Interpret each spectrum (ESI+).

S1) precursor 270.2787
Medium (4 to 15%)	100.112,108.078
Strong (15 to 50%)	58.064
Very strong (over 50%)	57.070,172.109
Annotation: Composition C17H36NO+; not identified further. Retention 12.4 min.
Peaks: 57.070 C4H9+; 100.112 C6H14N+ (C11H22O lost)

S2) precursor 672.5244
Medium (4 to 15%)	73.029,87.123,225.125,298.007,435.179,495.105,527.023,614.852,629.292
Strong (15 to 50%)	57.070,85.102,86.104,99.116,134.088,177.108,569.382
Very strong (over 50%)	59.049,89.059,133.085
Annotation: Likely formula C34H70O11 ([M+NH4]+, ion C34H74NO11+). Retention 12.4 min.
Peaks: 57.070 C4H9+; 59.049 C3H7O+; 73.029 C3H5O2+; 85.102 C6H13+; 89.059 C4H9O2+; 99.116 C7H15+; 133.085 C6H13O3+
Structure candidates for C34H70O11 [M+NH4]+, most likely first: CCCCCCCCCCCCCCOCCOCCOCCOCCOCCOCCOCCOCCOCCOCCO (46%); CCCCCCCCOCCOCCOCCOCCOCCOCCOCCOCCOCCOCCOCCCCCC (15%); CCCCCCCCCCCCCOCCOCCOCCOCCOCCOCCOCCOCCOCCOCCCO (6%); CCCCCCCCCCOCCOCCOCCOCCOCCOCCOCCOCCOCCOCCOCCCC (6%); CCCCCCCOCCOCCOCCOCCOCCOCCOCCOCCOCCOCCOCCCCCCC (5%); not listed (22%)

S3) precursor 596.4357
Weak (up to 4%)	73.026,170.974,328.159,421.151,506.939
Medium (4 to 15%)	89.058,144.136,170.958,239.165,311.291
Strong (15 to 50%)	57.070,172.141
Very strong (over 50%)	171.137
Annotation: Likely formula C30H58O10 ([M+NH4]+, ion C30H62NO10+). Retention 12.5 min.
Peaks: 57.070 C4H9+; 171.137 C10H19O2+; 239.165 C14H23O3+
Structure candidates for C30H58O10 [M+NH4]+, most likely first: CCCCC(CC)C(=O)OCCOCCOCCOCCOCCOCCOCCOC(=O)C(CC)CCCC (31%); not listed (69%)

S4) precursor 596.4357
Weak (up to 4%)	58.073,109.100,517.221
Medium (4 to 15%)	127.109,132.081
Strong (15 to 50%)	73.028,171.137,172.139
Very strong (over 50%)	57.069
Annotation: Likely formula C30H58O10 ([M+NH4]+, ion C30H62NO10+). Retention 12.5 min.
Peaks: 57.069 C4H9+; 73.028 C3H5O2+
Structure candidates for C30H58O10 [M+NH4]+, most likely first: CCCCC(CC)C(=O)OCCOCCOCCOCCOCCOCCOCCOC(=O)C(CC)CCCC (31%); not listed (69%)

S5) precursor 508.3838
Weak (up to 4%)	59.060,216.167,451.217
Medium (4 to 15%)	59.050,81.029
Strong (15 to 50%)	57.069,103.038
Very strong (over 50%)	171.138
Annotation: Likely formula C26H50O8 ([M+NH4]+, ion C26H54NO8+). Retention 12.7 min.
Peaks: 57.069 C4H9+; 59.050 C3H7O+; 103.038 C4H7O3+; 171.138 C10H19O2+
Structure candidates for C26H50O8 [M+NH4]+, most likely first: CCCCC(CC)C(=O)OCCOCCOCCOCCOCCOC(=O)C(CC)CCCC (46%); CCCCCCCC(=O)OCCOCCOCCOCCOCCOC(=O)C(CC)CCCC (3%); not listed (51%)

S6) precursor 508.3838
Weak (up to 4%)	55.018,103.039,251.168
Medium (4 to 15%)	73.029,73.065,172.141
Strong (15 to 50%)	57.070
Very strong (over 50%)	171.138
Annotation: Likely formula C26H50O8 ([M+NH4]+, ion C26H54NO8+). Retention 12.7 min.
Peaks: 57.070 C4H9+; 73.029 C3H5O2+; 73.065 C4H9O+; 171.138 C10H19O2+
Structure candidates for C26H50O8 [M+NH4]+, most likely first: CCCCC(CC)C(=O)OCCOCCOCCOCCOCCOC(=O)C(CC)CCCC (46%); CCCCCCCC(=O)OCCOCCOCCOCCOCCOC(=O)C(CC)CCCC (3%); not listed (51%)

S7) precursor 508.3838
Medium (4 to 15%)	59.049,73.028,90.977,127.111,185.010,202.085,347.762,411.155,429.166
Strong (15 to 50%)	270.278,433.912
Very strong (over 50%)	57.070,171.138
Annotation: Likely formula C26H50O8 ([M+NH4]+, ion C26H54NO8+). Retention 12.8 min.
Peaks: 57.070 C4H9+; 59.049 C3H7O+; 73.028 C3H5O2+; 127.111 C8H15O+; 171.138 C10H19O2+; 202.085 C12H12NO2+; 270.278 C17H36NO+
Structure candidates for C26H50O8 [M+NH4]+, most likely first: CCCCC(CC)C(=O)OCCOCCOCCOCCOCCOC(=O)C(CC)CCCC (46%); CCCCCCCC(=O)OCCOCCOCCOCCOCCOC(=O)C(CC)CCCC (3%); not listed (51%)

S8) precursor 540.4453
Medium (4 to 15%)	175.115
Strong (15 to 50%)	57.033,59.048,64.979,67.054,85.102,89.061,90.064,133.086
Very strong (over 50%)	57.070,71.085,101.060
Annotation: Likely formula C28H58O8 ([M+NH4]+, ion C28H62NO8+). Class: Organooxygen compounds. Retention 12.9 min.
Peaks: 57.033 C3H5O+; 57.070 C4H9+; 59.048 C3H7O+; 67.054 C5H7+; 71.085 C5H11+; 85.102 C6H13+; 101.060 C5H9O2+
Structure candidates for C28H58O8 [M+NH4]+, most likely first: CCCCCCCCCCCCCCOCCOCCOCCOCCOCCOCCOCCO (13%); CCCCCCCCCCOCC(C)OCC(C)OCC(C)OCC(C)OCCOCCOCCO (in silico) (10%); CCCCCCCCCCCCOCC(C)OCC(C)OCCOCCOCCOCCOCCO (7%); not listed (70%)

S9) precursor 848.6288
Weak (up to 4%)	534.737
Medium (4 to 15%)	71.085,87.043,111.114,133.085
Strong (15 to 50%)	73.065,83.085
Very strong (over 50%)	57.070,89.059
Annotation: Likely formula C42H86O15 ([M+NH4]+, ion C42H90NO15+). Retention 12.9 min.
Peaks: 57.070 C4H9+; 71.085 C5H11+; 73.065 C4H9O+; 83.085 C6H11+; 89.059 C4H9O2+; 133.085 C6H13O3+
Structure candidates for C42H86O15 [M+NH4]+, most likely first: CCCCCCCCCCCCCCOCCOCCOCCOCCOCCOCCOCCOCCOCCOCCOCCOCCOCCOCCO (30%); not listed (70%)

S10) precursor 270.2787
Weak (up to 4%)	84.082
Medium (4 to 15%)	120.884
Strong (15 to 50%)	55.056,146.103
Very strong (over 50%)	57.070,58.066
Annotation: Composition C17H36NO+; not identified further. Retention 12.9 min.
Peaks: 57.070 C4H9+; 58.066 C3H8N+

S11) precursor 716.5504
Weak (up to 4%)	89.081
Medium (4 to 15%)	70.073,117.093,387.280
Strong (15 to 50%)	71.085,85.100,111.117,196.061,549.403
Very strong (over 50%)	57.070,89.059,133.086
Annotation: Composition C36H78NO12+; not identified further. Retention 13.0 min.
Peaks: 57.070 C4H9+; 71.085 C5H11+; 89.059 C4H9O2+; 111.117 C8H15+; 133.086 C6H13O3+; 196.061 C9H10NO4+

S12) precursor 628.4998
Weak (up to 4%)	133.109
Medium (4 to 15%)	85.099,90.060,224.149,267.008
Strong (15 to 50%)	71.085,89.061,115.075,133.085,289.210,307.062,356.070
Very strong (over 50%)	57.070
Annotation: Likely formula C32H66O10 ([M+NH4]+, ion C32H70NO10+). Retention 13.0 min.
Peaks: 57.070 C4H9+; 71.085 C5H11+; 115.075 C6H11O2+; 133.085 C6H13O3+; 224.149 C9H22NO5+
Structure candidates for C32H66O10 [M+NH4]+, most likely first: CCCCCCCCCCCCCCOCCOCCOCCOCCOCCOCCOCCOCCOCCO (54%); CCCCCCCCCCCCOCCCCOCCOCCOCCOCCOCCOCCOCCOCCO (3%); not listed (43%)

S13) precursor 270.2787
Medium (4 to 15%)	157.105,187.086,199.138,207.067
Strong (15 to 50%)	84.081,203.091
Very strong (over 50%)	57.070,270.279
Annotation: Composition C17H36NO+; not identified further. Retention 13.1 min.
Peaks: 57.070 C4H9+; 84.081 C5H10N+ (C12H26O lost); 270.279 precursor
Structure candidates for C17H35NO [M+H]+, most likely first: 3-tetradecyl-1,3-oxazolidine, CCCCCCCCCCCCCCN1CCOC1 (10%); Capsi-amide, CC(=O)NCCCCCCCCCCCCC(C)C (8%); not listed (82%)

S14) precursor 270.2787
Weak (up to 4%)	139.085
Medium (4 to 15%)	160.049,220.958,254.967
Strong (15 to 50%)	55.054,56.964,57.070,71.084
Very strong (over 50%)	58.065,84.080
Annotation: Composition C17H36NO+; not identified further. Retention 13.2 min.
Peaks: 55.054 C4H7+; 57.070 C4H9+; 58.065 C3H8N+; 84.080 C5H10N+ (C12H26O lost)

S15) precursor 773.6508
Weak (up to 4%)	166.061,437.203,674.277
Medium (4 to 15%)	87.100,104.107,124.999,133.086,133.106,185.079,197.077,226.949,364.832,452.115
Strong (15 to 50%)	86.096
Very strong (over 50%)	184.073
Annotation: SM 39:1;O2, C44H89N2O6P, [M+H]+; sphingomyelin by its class-specific fragments. Only the total of carbons and double bonds is known. Retention 13.7 min.
Peaks: 86.096 C5H12N+; 104.107 C5H14NO+; 124.999 C2H6O4P+; 184.073 C5H15NO4P+

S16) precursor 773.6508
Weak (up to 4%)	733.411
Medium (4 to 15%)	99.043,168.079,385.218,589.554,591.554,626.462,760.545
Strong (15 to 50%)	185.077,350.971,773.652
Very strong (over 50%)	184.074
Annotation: Lipid: SM 39:1;O2 (C44H89N2O6P, [M+H]+). Sum composition; the individual chains are not resolved. Retention 13.8 min.
Peaks: 99.043 C5H7O2+; 168.079 C5H15NO3P+; 184.074 C5H15NO4P+; 591.554 C34H76N2O3P+ (C10H14O3 lost); 773.652 precursor

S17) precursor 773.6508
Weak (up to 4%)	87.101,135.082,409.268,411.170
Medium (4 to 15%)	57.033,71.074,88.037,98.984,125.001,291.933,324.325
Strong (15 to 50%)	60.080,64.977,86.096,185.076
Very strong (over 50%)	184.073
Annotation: Lipid: SM 39:1;O2 (C44H89N2O6P, [M+H]+). Retention 13.8 min.
Peaks: 57.033 C3H5O+; 60.080 C3H10N+; 86.096 C5H12N+; 98.984 H4O4P+; 184.073 C5H15NO4P+; 324.325 C21H42NO+

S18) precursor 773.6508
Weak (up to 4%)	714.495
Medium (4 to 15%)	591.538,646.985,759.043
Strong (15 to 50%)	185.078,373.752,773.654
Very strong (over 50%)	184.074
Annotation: [M+H]+ of SM 39:1;O2, C44H89N2O6P (rule-based lipid annotation). Sum composition; the individual chains are not resolved. Retention 13.8 min.
Peaks: 184.074 C5H15NO4P+; 773.654 precursor

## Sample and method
Instrument: 6545 Q-TOF LC/MS
Sample metadata: run type: blank
Data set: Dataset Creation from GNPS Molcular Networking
